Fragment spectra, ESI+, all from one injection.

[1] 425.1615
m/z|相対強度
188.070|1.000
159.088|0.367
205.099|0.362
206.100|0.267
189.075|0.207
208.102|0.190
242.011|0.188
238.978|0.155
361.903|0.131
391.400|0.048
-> No confident match or formula. Elutes at 1.1 min.

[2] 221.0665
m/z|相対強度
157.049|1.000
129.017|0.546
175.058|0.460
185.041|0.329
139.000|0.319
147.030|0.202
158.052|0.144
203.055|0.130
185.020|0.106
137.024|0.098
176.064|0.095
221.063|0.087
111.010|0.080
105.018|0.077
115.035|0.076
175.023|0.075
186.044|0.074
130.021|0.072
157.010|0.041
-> Ion C8H13O7+, likely [M+H]+ of C8H12O7; structure open. Class: Carboxylic acids and derivatives. Elutes at 1.4 min.
Annotated peaks: 105.018 C3H5O4+; 129.017 C5H5O4+ (loss of C3H8O3); 137.024 C7H5O3+ (loss of CH8O4); 147.030 C5H7O5+ (loss of C3H6O2); 157.049 C7H9O4+ (loss of CH2O2 + H2O); 175.023 C6H7O6+ (loss of C2H6O); 175.058 C7H11O5+ (loss of CH2O2); 203.055 C8H11O6+ (loss of H2O); 221.063 C8H13O7+ precursor

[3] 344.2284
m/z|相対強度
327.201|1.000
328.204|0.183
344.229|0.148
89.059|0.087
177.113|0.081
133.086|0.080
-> [M+NH4]+ of C14H30O8: heptaethylene glycol, OCCOCCOCCOCCOCCOCCOCCO. Class: Organooxygen compounds. Elutes at 2.3 min.
Annotated peaks: 89.059 C4H9O2+ (piece *CCOCCO); 133.086 C6H13O3+ (piece *CCOCCOCCO); 177.113 C8H17O4+ (piece *CCOCCOCCOCCO); 327.201 C14H31O8+ (loss of NH3); 344.229 C14H34NO8+ precursor
Chance of each structure for C14H30O8 [M+NH4]+: heptaethylene glycol, OCCOCCOCCOCCOCCOCCOCCO 0.97; other 0.03

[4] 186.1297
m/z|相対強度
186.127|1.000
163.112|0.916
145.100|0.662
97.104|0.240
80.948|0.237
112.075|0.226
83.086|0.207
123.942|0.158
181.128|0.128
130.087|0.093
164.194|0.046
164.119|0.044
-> No annotation. Elutes at 3.5 min.

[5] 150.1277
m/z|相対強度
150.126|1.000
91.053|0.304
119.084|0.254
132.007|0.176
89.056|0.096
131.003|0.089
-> Ion formula C10H16N+; adduct and structure open. Class: Benzene and substituted derivatives. Elutes at 2.0 min.
Annotated peaks: 91.053 C7H7+ (loss of C3H9N); 119.084 C9H11+ (loss of CH5N); 150.126 C10H16N+ precursor

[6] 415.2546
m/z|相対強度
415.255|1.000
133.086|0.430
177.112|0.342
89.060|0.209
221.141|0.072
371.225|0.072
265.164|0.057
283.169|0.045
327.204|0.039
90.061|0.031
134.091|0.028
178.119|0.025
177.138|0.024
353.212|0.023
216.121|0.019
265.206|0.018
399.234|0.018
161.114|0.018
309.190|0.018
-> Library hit: Nonaethylene glycol; C18H38O10; [M+H]+; OCCOCCOCCOCCOCCOCCOCCOCCOCCO. Compound class: Organic oxygen compounds / Organooxygen compounds. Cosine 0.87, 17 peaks. Elutes at 2.6 min.
Annotated peaks: 89.060 C4H9O2+ (piece *CCOCCO); 133.086 C6H13O3+ (piece *CCOCCOCCO); 177.112 C8H17O4+ (piece *CCOCCOCCOCCO); 265.164 C12H25O6+ (piece *CCOCCOCCOCCOCCOCCO); 309.190 C14H29O7+ (piece *CCOCCOCCOCCOCCOCCOCCO); 327.204 C14H31O8+ (piece *OCCOCCOCCOCCOCCOCCOCCO); 371.225 C16H35O9+ (loss of C2H4O); 415.255 C18H39O10+ precursor

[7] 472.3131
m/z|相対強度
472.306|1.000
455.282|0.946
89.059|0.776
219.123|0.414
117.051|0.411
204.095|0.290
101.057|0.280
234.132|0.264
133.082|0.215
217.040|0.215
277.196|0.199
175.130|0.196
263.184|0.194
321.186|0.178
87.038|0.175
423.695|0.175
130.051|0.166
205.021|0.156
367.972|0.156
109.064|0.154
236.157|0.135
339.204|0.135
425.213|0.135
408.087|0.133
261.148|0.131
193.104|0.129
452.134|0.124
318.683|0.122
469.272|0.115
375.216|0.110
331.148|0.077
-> Unassigned. Elutes at 3.6 min.

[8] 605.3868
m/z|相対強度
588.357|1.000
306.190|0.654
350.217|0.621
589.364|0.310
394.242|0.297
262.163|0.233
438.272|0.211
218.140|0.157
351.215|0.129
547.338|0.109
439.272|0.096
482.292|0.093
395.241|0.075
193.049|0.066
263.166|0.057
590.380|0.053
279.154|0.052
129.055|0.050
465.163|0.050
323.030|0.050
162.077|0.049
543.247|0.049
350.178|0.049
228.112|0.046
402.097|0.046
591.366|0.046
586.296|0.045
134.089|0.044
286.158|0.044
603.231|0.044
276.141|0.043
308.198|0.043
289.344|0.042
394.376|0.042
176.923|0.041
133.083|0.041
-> Ion formula C26H57N2O13+; adduct and structure open. Another ion of the same compound would help confirm this. Elutes at 2.9 min.
Annotated peaks: 129.055 C6H9O3+; 162.077 C6H12NO4+; 193.049 C10H9O4+; 218.140 C10H20NO4+; 262.163 C12H24NO5+; 279.154 C11H23N2O6+; 286.158 C21H20N+; 306.190 C14H28NO6+; 588.357 C26H54NO13+ (loss of NH3)

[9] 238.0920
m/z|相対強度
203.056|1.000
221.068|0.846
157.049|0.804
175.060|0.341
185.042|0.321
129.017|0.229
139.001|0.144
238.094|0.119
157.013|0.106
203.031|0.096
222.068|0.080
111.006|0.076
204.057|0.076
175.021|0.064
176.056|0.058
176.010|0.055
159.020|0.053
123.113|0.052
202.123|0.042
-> Ion C8H16NO7+, likely [M+NH4]+ of C8H12O7; structure open. Elutes at 1.4 min.
Annotated peaks: 111.006 C5H3O3+; 129.017 C5H5O4+; 157.013 C6H5O5+ (loss of C2H11NO2); 157.049 C7H9O4+ (loss of CH7NO3); 175.060 C7H11O5+ (loss of CH5NO2); 176.056 C6H10NO5+ (loss of C2H6O2); 185.042 C8H9O5+ (loss of 2 H2O + NH3); 203.056 C8H11O6+ (loss of H2O + NH3); 221.068 C8H13O7+ (loss of NH3); 238.094 C8H16NO7+ precursor

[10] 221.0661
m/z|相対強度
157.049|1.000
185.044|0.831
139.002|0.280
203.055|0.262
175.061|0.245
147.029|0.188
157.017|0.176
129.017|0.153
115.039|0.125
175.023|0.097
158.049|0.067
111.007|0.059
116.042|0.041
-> Ion C8H13O7+, likely [M+H]+ of C8H12O7; structure open. Class: Carboxylic acids and derivatives. Elutes at 1.4 min.
Annotated peaks: 111.007 C5H3O3+; 115.039 C5H7O3+; 129.017 C5H5O4+ (loss of C3H8O3); 147.029 C5H7O5+ (loss of C3H6O2); 157.049 C7H9O4+ (loss of CH2O2 + H2O); 175.023 C6H7O6+ (loss of C2H6O); 175.061 C7H11O5+ (loss of CH2O2); 185.044 C8H9O5+ (loss of 2 H2O); 203.055 C8H11O6+ (loss of H2O)

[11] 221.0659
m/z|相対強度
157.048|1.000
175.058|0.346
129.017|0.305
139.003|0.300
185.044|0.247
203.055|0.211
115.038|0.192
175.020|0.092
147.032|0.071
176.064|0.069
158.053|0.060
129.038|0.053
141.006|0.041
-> Ion formula C8H13O7+; adduct and structure open. Class: Carboxylic acids and derivatives. Elutes at 0.8 min.
Annotated peaks: 115.038 C5H7O3+; 129.017 C5H5O4+ (loss of C3H8O3); 157.048 C7H9O4+ (loss of CH2O2 + H2O); 175.058 C7H11O5+ (loss of CH2O2); 185.044 C8H9O5+ (loss of 2 H2O); 203.055 C8H11O6+ (loss of H2O)

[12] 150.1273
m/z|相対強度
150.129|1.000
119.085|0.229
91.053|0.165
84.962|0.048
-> Ion formula C10H16N+; adduct and structure open. Class: Benzene and substituted derivatives. Elutes at 2.0 min.
Annotated peaks: 91.053 C7H7+ (loss of C3H9N); 119.085 C9H11+ (loss of CH5N); 150.129 C10H16N+ precursor

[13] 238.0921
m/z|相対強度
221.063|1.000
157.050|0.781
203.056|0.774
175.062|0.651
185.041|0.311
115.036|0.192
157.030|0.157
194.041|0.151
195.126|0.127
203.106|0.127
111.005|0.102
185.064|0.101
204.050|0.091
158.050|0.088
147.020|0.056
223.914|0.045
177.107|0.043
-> Ion formula C8H16NO7+; adduct and structure open. Another ion of the same compound would help confirm this. Elutes at 0.8 min.
Annotated peaks: 157.050 C7H9O4+ (loss of CH7NO3); 185.064 C5H13O7+ (loss of C3H3N); 203.056 C8H11O6+ (loss of H2O + NH3); 204.050 C7H10NO6+ (loss of CH6O); 221.063 C8H13O7+ (loss of NH3)

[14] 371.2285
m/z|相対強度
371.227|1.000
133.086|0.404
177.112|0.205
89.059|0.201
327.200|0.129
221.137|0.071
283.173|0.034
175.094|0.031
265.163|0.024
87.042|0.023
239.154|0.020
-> Ion formula C16H35O9+; adduct and structure open. Class: Organooxygen compounds. Elutes at 2.5 min.
Annotated peaks: 87.042 C4H7O2+; 89.059 C4H9O2+; 133.086 C6H13O3+; 175.094 C8H15O4+; 177.112 C8H17O4+; 221.137 C10H21O5+; 265.163 C12H25O6+; 283.173 C12H27O7+ (loss of C4H8O2); 327.200 C14H31O8+ (loss of C2H4O); 371.227 C16H35O9+ precursor

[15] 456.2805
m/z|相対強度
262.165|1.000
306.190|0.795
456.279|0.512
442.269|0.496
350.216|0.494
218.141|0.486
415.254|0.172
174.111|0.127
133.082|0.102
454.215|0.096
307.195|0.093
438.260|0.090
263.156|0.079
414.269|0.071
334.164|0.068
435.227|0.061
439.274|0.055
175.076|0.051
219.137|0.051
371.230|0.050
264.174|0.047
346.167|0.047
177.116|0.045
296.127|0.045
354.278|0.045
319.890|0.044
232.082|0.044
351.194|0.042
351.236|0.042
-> Ion formula C20H42NO10+; adduct and structure open. Another ion of the same compound would help confirm this. Elutes at 2.6 min.
Annotated peaks: 174.111 C8H16NO3+; 175.076 C11H11O2+; 218.141 C10H20NO4+; 219.137 C14H19O2+; 232.082 C9H14NO6+; 262.165 C12H24NO5+; 306.190 C14H28NO6+; 346.167 C12H28NO10+; 350.216 C16H32NO7+; 351.236 C17H35O7+; 414.269 C18H40NO9+ (loss of C2H2O); 415.254 C18H39O10+ (loss of C2H3N); 442.269 C19H40NO10+ (loss of CH2); 456.279 C20H42NO10+ precursor

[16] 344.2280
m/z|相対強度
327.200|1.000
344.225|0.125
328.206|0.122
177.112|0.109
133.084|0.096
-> [M+NH4]+ of C14H30O8: heptaethylene glycol, OCCOCCOCCOCCOCCOCCOCCO. Class: Organooxygen compounds. Elutes at 2.2 min.
Annotated peaks: 133.084 C6H13O3+ (piece *CCOCCOCCO); 177.112 C8H17O4+ (piece *CCOCCOCCOCCO); 327.200 C14H31O8+ (loss of NH3); 344.225 C14H34NO8+ precursor
Chance of each structure for C14H30O8 [M+NH4]+: heptaethylene glycol, OCCOCCOCCOCCOCCOCCOCCO 0.97; other 0.03

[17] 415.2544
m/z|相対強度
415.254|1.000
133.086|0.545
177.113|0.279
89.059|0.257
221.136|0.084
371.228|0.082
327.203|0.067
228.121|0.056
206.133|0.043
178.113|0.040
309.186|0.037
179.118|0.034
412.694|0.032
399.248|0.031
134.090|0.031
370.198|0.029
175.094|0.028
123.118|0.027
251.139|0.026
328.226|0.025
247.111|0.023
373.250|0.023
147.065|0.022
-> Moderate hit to Nonaethylene glycol, C(COCCOCCO)OCCOCCOCCOCCOCCOCCO; C18H38O10 as [M+H]+. The formula is firmer than the structure. Compound class: Organic oxygen compounds / Organooxygen compounds. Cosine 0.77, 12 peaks. Co-elutes with scan 15, which gives this ion as a fragment: possibly formed in the source. Elutes at 2.6 min.
Annotated peaks: 89.059 C4H9O2+; 133.086 C6H13O3+; 175.094 C8H15O4+; 177.113 C8H17O4+; 221.136 C10H21O5+; 327.203 C14H31O8+ (loss of C4H8O2); 371.228 C16H35O9+ (loss of C2H4O); 415.254 C18H39O10+ precursor

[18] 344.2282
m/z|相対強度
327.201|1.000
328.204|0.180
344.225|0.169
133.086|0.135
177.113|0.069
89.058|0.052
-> [M+NH4]+ of C14H30O8: heptaethylene glycol, OCCOCCOCCOCCOCCOCCOCCO. Class: Organooxygen compounds. Elutes at 2.2 min.
Annotated peaks: 89.058 C4H9O2+ (piece *CCOCCO); 133.086 C6H13O3+ (piece *CCOCCOCCO); 177.113 C8H17O4+ (piece *CCOCCOCCOCCO); 327.201 C14H31O8+ (loss of NH3); 344.225 C14H34NO8+ precursor
Chance of each structure for C14H30O8 [M+NH4]+: heptaethylene glycol, OCCOCCOCCOCCOCCOCCOCCO 0.97; other 0.03

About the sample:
Sample origin: Homo sapiens
MS platform: maXis
Preparation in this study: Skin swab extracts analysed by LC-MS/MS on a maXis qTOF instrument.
Material: skin swab extract
Dataset: skin swabs
Tags: skin swabs, lesions
